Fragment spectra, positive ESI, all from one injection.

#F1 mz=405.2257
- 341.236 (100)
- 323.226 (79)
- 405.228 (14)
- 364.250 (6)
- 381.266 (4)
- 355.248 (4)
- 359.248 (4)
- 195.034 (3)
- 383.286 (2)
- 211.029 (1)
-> Unknown. Retention time: 3.2 min.

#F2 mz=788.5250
- 647.505 (100) [C43H67O4+ (loss of C2H8NO4P)]
- 788.526 (61) [C45H75NO8P+ precursor]
- 603.537 (12) [C39H71O4+ (loss of C6H4NO4P)]
- 780.558 (7)
- 184.074 (6) [C5H15NO4P+]
- 337.276 (2)
- 645.461 (2)
- 786.034 (1)
- 354.281 (1)
- 385.276 (1)
-> The ion is C45H75NO8P+. Likely class: Glycerophospholipids. Confidence 0.90. Retention time: 5.8 min.

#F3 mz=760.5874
- 760.585 (100) [C42H83NO8P+ precursor]
- 603.455 (48)
- 184.073 (26) [C5H15NO4P+]
- 415.337 (14) [C31H43+]
- 413.266 (13) [C19H42O7P+]
- 545.398 (6) [C30H58O6P+]
- 527.391 (5)
- 742.524 (4)
- 603.408 (2)
- 338.301 (2)
-> PC 34:1, C42H82NO8P, [M+H]+; phosphatidylcholine by its class-specific fragments. Retention time: 4.1 min.

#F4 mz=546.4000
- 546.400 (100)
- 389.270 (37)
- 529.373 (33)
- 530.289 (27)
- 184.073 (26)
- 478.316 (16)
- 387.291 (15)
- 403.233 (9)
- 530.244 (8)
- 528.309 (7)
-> Unassigned. Retention time: 1.4 min.

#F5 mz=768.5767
- 579.535 (100) [C37H71O4+ (loss of C3H12NO6P)]
- 722.512 (28)
- 605.550 (19) [C39H73O4+ (loss of CH10NO6P)]
- 359.259 (8) [C23H35O3+]
- 627.526 (7)
- 751.551 (6) [C40H80O10P+ (loss of NH3)]
- 599.499 (4)
- 184.073 (4)
- 364.261 (4) [C18H39NO4P+]
- 581.495 (3)
-> Lipid: PG 34:0 (C40H79O10P, [M+NH4]+). Retention time: 6.3 min.

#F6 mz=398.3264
- 398.327 (100) [C23H44NO4+ precursor]
- 301.140 (29)
- 149.023 (15)
- 85.030 (12)
- 279.156 (5)
- 279.095 (4)
- 339.251 (4)
- 205.085 (3)
- 144.101 (2) [C7H14NO2+]
- 237.221 (2) [C16H29O+ (loss of C7H15NO3)]
-> Level 3: CAR 16:1 | C23H43NO4 | [M+H]+. Retention time: 1.2 min.

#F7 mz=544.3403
- 544.342 (100) [C28H51NO7P+ precursor]
- 520.341 (54)
- 184.072 (41) [C9H12O4+•]
- 526.329 (6) [C28H49NO6P+ (loss of H2O)]
- 502.333 (6)
- 523.350 (4)
- 104.107 (3) [C5H14NO+]
- 523.460 (2)
- 465.408 (2)
- 258.110 (1)
-> lysophosphatidylcholine; LPC 20:4; C28H50NO7P; [M+H]+. Retention time: 1.4 min.

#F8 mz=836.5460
- 337.275 (100) [C21H37O3+]
- 385.275 (84) [C25H37O3+]
- 836.547 (45) [C46H79NO10P+ precursor]
- 819.521 (43) [C46H76O10P+ (loss of NH3)]
- 801.510 (12) [C46H74O9P+ (loss of H2O + NH3)]
- 647.503 (5)
- 361.275 (2)
- 783.503 (1)
- 651.537 (1)
- 336.218 (1)
-> C46H79NO10P+; most likely C46H75O10P as [M+NH4]+. No structure assigned. Likely class: Glycerophospholipids. Confidence 0.99. Retention time: 4.6 min.

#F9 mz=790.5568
- 730.541 (100) [C40H77NO8P+ (loss of C2H4O2)]
- 732.546 (80)
- 790.550 (63)
- 601.520 (34) [C39H69O4+ (loss of C3H12NO6P)]
- 184.072 (24) [C9H12O4+•]
- 788.594 (16)
- 731.547 (13)
- 788.534 (5)
- 649.515 (4)
- 647.500 (3)
-> Level 4: C42H81NO10P+. Retention time: 5.6 min.

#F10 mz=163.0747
- 163.075 (100) [C10H11O2+ precursor]
- 105.034 (88) [C7H5O+ (loss of C3H6O)]
- 53.042 (32)
- 77.040 (10)
- 51.027 (7)
- 50.019 (3)
- 81.035 (2)
- 102.968 (2)
- 55.020 (1)
-> The ion is C10H11O2+. May be an in-source fragment. Confidence 0.93. Retention time: 0.9 min.

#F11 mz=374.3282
- 339.289 (100) [C21H39O3+ (loss of H2O + NH3)]
- 357.300 (80) [C21H41O4+ (loss of NH3)]
- 265.252 (75) [C18H33O+ (loss of C3H11NO3)]
- 247.241 (32)
- 374.329 (14) [C21H44NO4+ precursor]
- 283.263 (12) [C18H35O2+ (loss of C3H9NO2)]
- 135.116 (7)
- 149.131 (6)
- 151.147 (3)
- 165.162 (3)
-> [M+NH4]+ of MG 18:1, C21H40O4. Confidence 0.91. Retention time: 2.9 min.

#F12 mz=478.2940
- 195.035 (100)
- 337.274 (97) [C21H37O3+ (loss of C2H8NO4P)]
- 332.334 (43)
- 460.281 (35) [C23H43NO6P+ (loss of H2O)]
- 371.049 (25)
- 389.063 (12)
- 417.251 (6)
- 263.235 (6)
- 434.254 (6)
- 371.062 (6)
-> Fragments are those of a lysophosphatidylethanolamine. Mass fits LPE 18:2, C23H44NO7P, as [M+H]+. Retention time: 1.4 min.

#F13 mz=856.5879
- 856.588 (100) [C50H83NO8P+ precursor]
- 828.556 (25) [C48H79NO8P+ (loss of C2H4)]
- 184.073 (18) [C5H15NO4P+]
- 645.485 (6) [C36H70O7P+]
- 769.479 (5) [C45H70O8P+ (loss of C5H13N)]
- 770.560 (2)
- 810.589 (1)
- 853.883 (1)
-> [M+H]+ of PC 42:9, C50H82NO8P (rule-based lipid annotation). Sum composition; the individual chains are not resolved. Retention time: 5.9 min.

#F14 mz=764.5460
- 575.504 (100) [C37H67O4+ (loss of C3H12NO6P)]
- 704.521 (28) [C38H75NO8P+ (loss of C2H4O2)]
- 747.519 (11) [C40H76O10P+ (loss of NH3)]
- 595.473 (8)
- 736.492 (6)
- 701.564 (5)
- 711.549 (3)
- 706.527 (2)
- 184.074 (2)
- 736.553 (2)
-> The ion is C40H79NO10P+. Likely class: Glycerophospholipids. Confidence 0.97. Retention time: 5.4 min.

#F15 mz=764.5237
- 623.504 (100) [C41H67O4+ (loss of C2H8NO4P)]
- 764.526 (73) [C43H75NO8P+ precursor]
- 756.558 (13)
- 337.275 (8) [C21H37O3+]
- 184.074 (6) [C5H15NO4P+]
- 339.290 (4)
- 706.540 (2)
- 621.539 (1)
- 762.109 (1)
-> The ion is C43H75NO8P+. Likely class: Glycerophospholipids. Confidence 0.99. Retention time: 6.0 min.

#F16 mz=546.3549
- 546.354 (100) [C28H53NO7P+ precursor]
- 522.354 (46)
- 184.073 (36) [C5H15NO4P+]
- 526.433 (14)
- 529.374 (6)
- 528.343 (5) [C28H51NO6P+ (loss of H2O)]
- 509.402 (4)
- 526.333 (3)
- 504.341 (3)
- 327.201 (3)
-> lysophosphatidylcholine; LPC 20:3; C28H52NO7P; [M+H]+. Retention time: 1.6 min.

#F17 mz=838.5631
- 653.552 (100)
- 838.563 (67) [C46H81NO10P+ precursor]
- 832.588 (24)
- 780.555 (13) [C44H79NO8P+ (loss of C2H2O2)]
- 184.074 (7)
- 778.472 (2)
-> [M+H]+ of PS 40:5, C46H80NO10P (rule-based lipid annotation). Retention time: 6.0 min.

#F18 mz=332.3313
- 332.332 (100) [C23H42N+ precursor]
- 119.086 (23) [C9H11+]
- 212.237 (10) [C14H30N+ (loss of C9H12)]
- 195.036 (6)
- 91.055 (3) [C7H7+]
- 237.083 (3)
- 214.252 (2) [C14H32N+ (loss of C9H10)]
- 58.068 (1)
- 117.070 (1) [C9H9+]
- 217.018 (1)
-> The ion is C23H42N+. Likely class: Benzene and substituted derivatives. May be an in-source fragment. Confidence 1.00. Retention time: 1.4 min.

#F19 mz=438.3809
- 421.352 (100) [C23H49O6+ (loss of NH3)]
- 438.380 (46) [C23H52NO6+ precursor]
- 239.148 (15) [C10H23O6+ (loss of C13H29N)]
- 314.209 (8)
- 379.286 (8)
- 313.205 (6)
- 296.197 (6)
- 89.059 (5)
- 378.203 (5)
- 177.112 (4)
-> C23H52NO6+; most likely C23H48O6 as [M+NH4]+. No structure assigned. Likely class: Organooxygen compounds. Confidence 0.94. Retention time: 2.2 min.
Chance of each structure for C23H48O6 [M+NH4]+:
- 2-[2-[2-[2-(2-tridecoxyethoxy)ethoxy]ethoxy]ethoxy]ethanol, CCCCCCCCCCCCCOCCOCCOCCOCCOCCO, p=30%
- not listed, p=70%

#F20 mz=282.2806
- 282.280 (100) [C18H36NO+ precursor]
- 265.253 (16) [C18H33O+ (loss of NH3)]
- 247.242 (14) [C18H31+ (loss of H2O + NH3)]
- 69.071 (4)
- 83.086 (4) [C6H11+ (loss of C12H25NO)]
- 149.132 (3) [C11H17+ (loss of C7H19NO)]
- 97.101 (3) [C7H13+ (loss of C11H23NO)]
- 55.057 (3)
- 135.116 (3) [C10H15+ (loss of C8H21NO)]
- 57.073 (3)
-> The ion is C18H36NO+. Likely class: Fatty Acyls. Confidence 0.99. Retention time: 2.7 min.

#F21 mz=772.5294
- 772.531 (100) [C45H75NO7P+ precursor]
- 385.274 (41) [C25H37O3+]
- 720.556 (24)
- 388.262 (19) [C20H39NO4P+]
- 631.510 (12) [C43H67O3+ (loss of C2H8NO4P)]
- 184.073 (4) [C5H15NO4P+]
- 508.283 (3) [C27H43NO6P+]
- 754.517 (1)
- 290.285 (1)
- 462.298 (1)
-> The ion is C45H75NO7P+. Likely class: Glycerophospholipids. Confidence 1.00. Retention time: 6.2 min.

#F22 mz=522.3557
- 522.357 (100) [C26H53NO7P+ precursor]
- 184.073 (75) [C5H15NO4P+]
- 424.343 (18) [C25H46NO4+ (loss of CH7O3P)]
- 504.343 (4) [C26H51NO6P+ (loss of H2O)]
- 332.331 (3)
- 407.338 (1)
- 520.712 (1)
- 86.096 (1)
-> The ion is C26H53NO7P+. Likely class: Glycerophospholipids. Confidence 1.00. Retention time: 1.6 min.

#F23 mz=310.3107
- 310.312 (100) [C20H40NO+ precursor]
- 293.285 (15) [C20H37O+ (loss of NH3)]
- 275.273 (11) [C20H35+ (loss of H2O + NH3)]
- 69.072 (3)
- 83.087 (3) [C6H11+]
- 149.132 (3) [C11H17+ (loss of C9H23NO)]
- 135.117 (2) [C10H15+ (loss of C10H25NO)]
- 97.101 (2) [C7H13+]
- 57.073 (2)
- 55.057 (2)
-> The ion is C20H40NO+. Confidence 0.99. Retention time: 3.6 min.

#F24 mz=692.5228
- 692.525 (100) [C37H75NO8P+ precursor]
- 184.073 (47) [C5H15NO4P+]
- 589.520 (20)
- 461.400 (7)
- 383.334 (6)
- 429.374 (3)
- 589.442 (1)
- 589.369 (1)
- 219.054 (1)
- 395.081 (1)
-> PC 29:0, C37H74NO8P, [M+H]+; phosphatidylcholine by its class-specific fragments. Only the total of carbons and double bonds is known. Retention time: 5.6 min.

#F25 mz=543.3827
- 413.320 (100) [C23H45N2O2S+ (loss of C6H10O3)]
- 525.375 (43) [C29H53N2O4S+ (loss of H2O)]
- 336.289 (21) [C21H38NO2+]
- 543.385 (19) [C29H55N2O5S+ precursor]
- 149.074 (14) [C5H13N2OS+]
- 413.264 (6)
- 294.280 (6) [C19H36NO+]
- 479.330 (5) [C27H47N2O3S+ (loss of C2H8O2)]
- 265.252 (4)
- 261.126 (4)
-> C29H55N2O5S+; most likely C29H54N2O5S as [M+H]+. No structure assigned. Likely class: Fatty Acyls. Confidence 0.94. Retention time: 3.3 min.
Chance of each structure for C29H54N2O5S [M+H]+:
- CCCCCCCCC=CCCCCCCCC(=O)SCCNC(=O)CCNC(=O)C(O)C(C)(C)CO (in silico), p=17%
- not listed, p=83%

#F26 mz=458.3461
- 441.320 (100) [C25H45O6+ (loss of NH3)]
- 458.346 (85) [C25H48NO6+ precursor]
- 315.180 (60) [C16H27O6+ (loss of C9H21N)]
- 165.090 (11)
- 291.232 (8)
- 247.204 (7)
- 209.117 (6) [C12H17O3+]
- 314.279 (6)
- 455.351 (4)
- 227.125 (3)
-> C25H48NO6+; most likely C25H44O6 as [M+NH4]+. No structure assigned. Likely class: Benzene and substituted derivatives. Confidence 0.99. Retention time: 1.5 min.
Chance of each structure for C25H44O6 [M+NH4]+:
- CCCCCCC(C)(C)c1ccc(OCCOCCOCCOCCOCCO)cc1, p=50%
- CCCCCCCCCc1ccc(OCCOCCOCCOCCOCCO)cc1, p=6%
- CCC(C)CCC(CC)c1ccc(OCCOCCOCCOCCOCCO)cc1, p=4%
- CCCCCC(C)(CC)c1ccc(OCCOCCOCCOCCOCCO)cc1, p=4%
- not listed, p=36%

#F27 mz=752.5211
- 722.560 (100)
- 611.505 (93) [C40H67O4+ (loss of C2H8NO4P)]
- 718.598 (68)
- 184.072 (56) [C9H12O4+•]
- 361.273 (10) [C23H37O3+]
- 325.275 (7) [C20H37O3+]
- 362.245 (6) [C18H37NO4P+]
- 721.560 (6)
- 581.492 (3)
- 185.076 (3)
-> The ion is best explained as C42H75NO8P+. Retention time: 6.2 min.

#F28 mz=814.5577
- 780.555 (100)
- 807.569 (97)
- 625.520 (30)
- 184.073 (27) [C5H15NO4P+]
- 756.549 (18)
- 544.341 (11) [C28H51NO7P+]
- 185.077 (5)
- 755.542 (4)
- 797.534 (3)
- 806.563 (3)
-> Level 4: C44H81NO10P+. Retention time: 5.5 min.

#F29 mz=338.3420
- 338.342 (100) [C22H44NO+ precursor]
- 321.316 (15) [C22H41O+ (loss of NH3)]
- 303.304 (8) [C22H39+ (loss of H2O + NH3)]
- 83.086 (3) [C6H11+]
- 69.071 (2)
- 95.085 (2) [C7H11+]
- 57.072 (2)
- 149.131 (2)
- 71.087 (2)
- 135.116 (2)
-> The ion is C22H44NO+. Likely class: Fatty Acyls. Confidence 1.00. Retention time: 4.7 min.

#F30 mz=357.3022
- 339.290 (100) [C21H39O3+ (loss of H2O)]
- 265.253 (81) [C18H33O+ (loss of C3H8O3)]
- 357.300 (69) [C21H41O4+ precursor]
- 247.241 (44) [C18H31+ (loss of C3H10O4)]
- 283.264 (18) [C18H35O2+ (loss of C3H6O2)]
- 135.117 (12) [C10H15+]
- 149.132 (10) [C11H17+]
- 163.146 (6)
- 165.163 (5) [C12H21+ (loss of C9H20O4)]
- 81.070 (5) [C6H9+]
-> The ion is C21H41O4+. Likely class: Glycerolipids. Confidence 1.00. Retention time: 2.8 min.

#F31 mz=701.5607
- 701.561 (100) [C39H78N2O6P+ precursor]
- 184.073 (47) [C5H15NO4P+]
- 651.536 (17)
- 429.377 (4)
- 683.555 (1)
- 445.017 (1)
- 699.346 (1)
- 537.486 (1)
-> [M+H]+ of SM 34:2;O2, C39H77N2O6P (rule-based lipid annotation). Retention time: 5.4 min.

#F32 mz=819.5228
- 819.523 (100) [C46H76O10P+ precursor]
- 337.275 (98) [C21H37O3+]
- 385.275 (66) [C25H37O3+]
- 801.511 (8) [C46H74O9P+ (loss of H2O)]
- 621.041 (8)
- 647.506 (6) [C43H67O4+ (loss of C3H9O6P)]
- 445.024 (6)
- 759.497 (5) [C44H72O8P+ (loss of C2H4O2)]
- 603.030 (5)
- 184.073 (3)
-> Ion formula probably C46H76O10P+. Retention time: 4.6 min.

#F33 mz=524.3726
- 524.373 (100) [C26H55NO7P+ precursor]
- 184.073 (64) [C5H15NO4P+]
- 510.358 (16) [C25H53NO7P+ (loss of CH2)]
- 506.361 (6) [C26H53NO6P+ (loss of H2O)]
- 489.225 (3)
- 492.351 (1)
- 86.097 (1)
- 522.724 (1)
- 104.107 (1)
- 269.004 (1)
-> The ion is C26H55NO7P+. Likely class: Glycerophospholipids. Confidence 1.00. Retention time: 2.3 min.

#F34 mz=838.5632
- 339.290 (100) [C21H39O3+]
- 385.274 (65)
- 821.536 (60) [C46H78O10P+ (loss of NH3)]
- 782.573 (36) [C44H81NO8P+ (loss of C2O2)]
- 838.561 (34) [C46H81NO10P+ precursor]
- 803.524 (13) [C46H76O9P+ (loss of H2O + NH3)]
- 649.516 (6)
- 337.275 (4)
- 717.561 (3)
- 387.291 (3)
-> The ion is C46H81NO10P+. Likely class: Glycerophospholipids. Confidence 1.00. Retention time: 5.1 min.

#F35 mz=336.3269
- 336.326 (100) [C22H42NO+ precursor]
- 319.299 (60) [C22H39O+ (loss of NH3)]
- 301.289 (16) [C22H37+ (loss of H2O + NH3)]
- 95.085 (4) [C7H11+]
- 69.071 (4)
- 81.071 (4) [C6H9+]
- 83.086 (3) [C6H11+]
- 149.131 (3)
- 109.101 (2) [C8H13+]
- 55.057 (2)
-> The ion is C22H42NO+. Confidence 1.00. Retention time: 3.8 min.

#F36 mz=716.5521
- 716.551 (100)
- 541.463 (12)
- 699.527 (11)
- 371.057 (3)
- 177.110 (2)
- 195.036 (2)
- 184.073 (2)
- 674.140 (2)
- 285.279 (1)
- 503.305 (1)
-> No confident match or formula. Retention time: 2.4 min.

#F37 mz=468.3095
- 416.339 (100)
- 468.310 (87) [C22H47NO7P+ precursor]
- 184.073 (31) [C5H15NO4P+]
- 274.275 (9) [C16H36NO2+ (loss of C6H11O5P)]
- 450.301 (7) [C22H45NO6P+ (loss of H2O)]
- 283.177 (3)
- 104.107 (2)
- 416.200 (2)
- 285.245 (2)
- 451.362 (1)
-> LPC 14:0, C22H46NO7P, [M+H]+; lysophosphatidylcholine by its class-specific fragments. The spectrum gives chain length, not branching or attachment site. Retention time: 1.1 min.

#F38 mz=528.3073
- 478.308 (100)
- 387.290 (50) [C25H39O3+ (loss of C2H8NO4P)]
- 528.308 (31) [C27H47NO7P+ precursor]
- 337.275 (23) [C21H37O3+ (loss of C6H10NO4P)]
- 460.288 (9)
- 195.035 (9)
- 434.260 (4)
- 371.055 (4)
- 332.333 (3)
- 449.288 (2)
-> Level 3: LPE 22:5 | C27H46NO7P | [M+H]+. Retention time: 1.4 min.

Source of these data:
Organism: Rattus norvegicus
Preparation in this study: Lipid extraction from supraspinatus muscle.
Sample: health: rotator cuff tear; time: 30 days after surgery; setting: left shoulder; material: supraspinatus muscle
Title: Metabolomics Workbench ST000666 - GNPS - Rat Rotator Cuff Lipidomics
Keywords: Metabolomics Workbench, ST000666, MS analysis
